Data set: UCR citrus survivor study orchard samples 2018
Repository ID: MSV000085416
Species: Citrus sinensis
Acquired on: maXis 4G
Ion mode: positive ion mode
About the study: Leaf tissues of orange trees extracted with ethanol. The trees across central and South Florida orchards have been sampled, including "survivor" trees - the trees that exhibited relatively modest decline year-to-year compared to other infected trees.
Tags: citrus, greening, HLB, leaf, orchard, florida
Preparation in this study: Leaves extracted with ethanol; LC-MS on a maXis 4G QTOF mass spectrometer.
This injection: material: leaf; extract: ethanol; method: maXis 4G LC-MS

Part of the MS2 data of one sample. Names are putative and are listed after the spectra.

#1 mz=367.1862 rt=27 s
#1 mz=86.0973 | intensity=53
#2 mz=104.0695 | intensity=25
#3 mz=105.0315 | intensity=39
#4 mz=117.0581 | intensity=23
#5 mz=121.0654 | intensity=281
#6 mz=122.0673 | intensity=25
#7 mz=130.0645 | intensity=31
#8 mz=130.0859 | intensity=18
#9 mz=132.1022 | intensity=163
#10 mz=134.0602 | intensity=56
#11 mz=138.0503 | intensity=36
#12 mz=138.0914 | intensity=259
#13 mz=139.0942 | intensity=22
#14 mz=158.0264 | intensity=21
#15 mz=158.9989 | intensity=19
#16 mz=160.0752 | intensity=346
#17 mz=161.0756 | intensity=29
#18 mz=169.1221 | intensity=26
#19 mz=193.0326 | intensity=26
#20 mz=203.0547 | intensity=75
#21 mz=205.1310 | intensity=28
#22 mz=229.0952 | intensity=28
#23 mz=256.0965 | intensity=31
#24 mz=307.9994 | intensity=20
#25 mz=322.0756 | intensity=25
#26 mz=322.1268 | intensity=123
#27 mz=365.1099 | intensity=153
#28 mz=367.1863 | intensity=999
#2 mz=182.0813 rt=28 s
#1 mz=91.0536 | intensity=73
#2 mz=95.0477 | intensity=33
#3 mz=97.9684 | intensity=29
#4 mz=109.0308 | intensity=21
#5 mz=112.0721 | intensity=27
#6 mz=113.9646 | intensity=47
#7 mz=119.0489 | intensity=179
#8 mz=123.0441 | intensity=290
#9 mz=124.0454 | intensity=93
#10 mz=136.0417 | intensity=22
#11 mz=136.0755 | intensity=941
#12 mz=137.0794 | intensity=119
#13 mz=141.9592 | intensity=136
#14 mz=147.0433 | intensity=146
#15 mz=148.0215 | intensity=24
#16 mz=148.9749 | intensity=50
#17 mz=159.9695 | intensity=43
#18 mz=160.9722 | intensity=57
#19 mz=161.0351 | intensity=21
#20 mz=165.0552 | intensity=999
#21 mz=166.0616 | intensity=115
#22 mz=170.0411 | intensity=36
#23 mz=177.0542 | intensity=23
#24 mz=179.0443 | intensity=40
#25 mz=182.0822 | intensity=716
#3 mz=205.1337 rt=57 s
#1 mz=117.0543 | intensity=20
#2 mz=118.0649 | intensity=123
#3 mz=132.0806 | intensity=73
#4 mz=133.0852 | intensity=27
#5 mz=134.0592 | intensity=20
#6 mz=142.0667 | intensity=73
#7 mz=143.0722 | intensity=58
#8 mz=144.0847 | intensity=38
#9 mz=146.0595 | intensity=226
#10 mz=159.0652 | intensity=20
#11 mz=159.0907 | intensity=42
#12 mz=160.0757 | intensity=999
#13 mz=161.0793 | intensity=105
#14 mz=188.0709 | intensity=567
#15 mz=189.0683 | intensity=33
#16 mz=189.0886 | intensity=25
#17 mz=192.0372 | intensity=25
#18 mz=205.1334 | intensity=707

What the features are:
1 (367.1862): Ion C18H27N2O6+, likely [M+H]+ of C18H26N2O6; structure open. Confidence 0.90.
Annotated peaks: 367.1863 C18H27N2O6+ precursor | 256.0965 C15H14NO3+ loss of C3H13NO3 | 203.0547 C8H11O6+ loss of C10H16N2 | 169.1221 C10H17O2+ loss of C8H10N2O4 | 160.0752 C10H10NO+ | 138.0914 C8H12NO+ | 134.0602 C8H8NO+ | 132.1022 C6H14NO2+ | 130.0859 C6H12NO2+ | 130.0645 C9H8N+ | 121.0654 C8H9O+ | 86.0973 C5H12N+
Candidates for C18H26N2O6 [M+H]+, with the chance of each: 49% CN(C)CCc1c[nH]c2ccc(OC3OC(CO)C(O)C(O)C3O)cc12 | 15% CN(C)CCc1c[nH]c2cc(OC3OC(CO)C(O)C(O)C3O)ccc12 | 4% CN(C)CCc1c[nH]c2cccc(OC3(CO)OC(CO)C(O)C3O)c12 | 32% none of these
2 (182.0813): Tyrosine, NC(Cc1ccc(O)cc1)C(=O)O; C9H11NO3, [M+H]+. No standard was run. Class: Carboxylic acids and derivatives. Confidence 0.92.
Annotated peaks: 182.0822 C9H12NO3+ precursor | 166.0616 C9H10O3+• | 165.0552 C9H9O3+ loss of NH3 | 147.0433 C9H7O2+ loss of H2O + NH3 | 136.0755 C8H10NO+ tyrosine immonium | 123.0441 C7H7O2+ loss of C2H5NO | 119.0489 C8H7O+ loss of CH5NO2 | 91.0536 C7H7+ benzyl/tropylium
Candidates for C9H11NO3 [M+H]+, with the chance of each: 92% Tyrosine, NC(Cc1ccc(O)cc1)C(=O)O | 8% none of these
3 (205.1337): Ion C12H17N2O+, likely [M+H]+ of C12H16N2O; structure open. Confidence 0.95.
Annotated peaks: 205.1334 C12H17N2O+ precursor | 160.0757 C10H10NO+ loss of C2H7N | 159.0907 C10H11N2+ loss of C2H6O | 146.0595 C9H8NO+ loss of C3H9N | 132.0806 C9H10N+ loss of C3H7NO | 118.0649 C8H8N+ loss of C4H9NO
Candidates for C12H16N2O [M+H]+, with the chance of each: 31% Psilocin, CN(C)CCc1c[nH]c2cccc(O)c12 | 3% Bufotenine, CN(C)CCc1c[nH]c2ccc(O)cc12 | 66% none of these
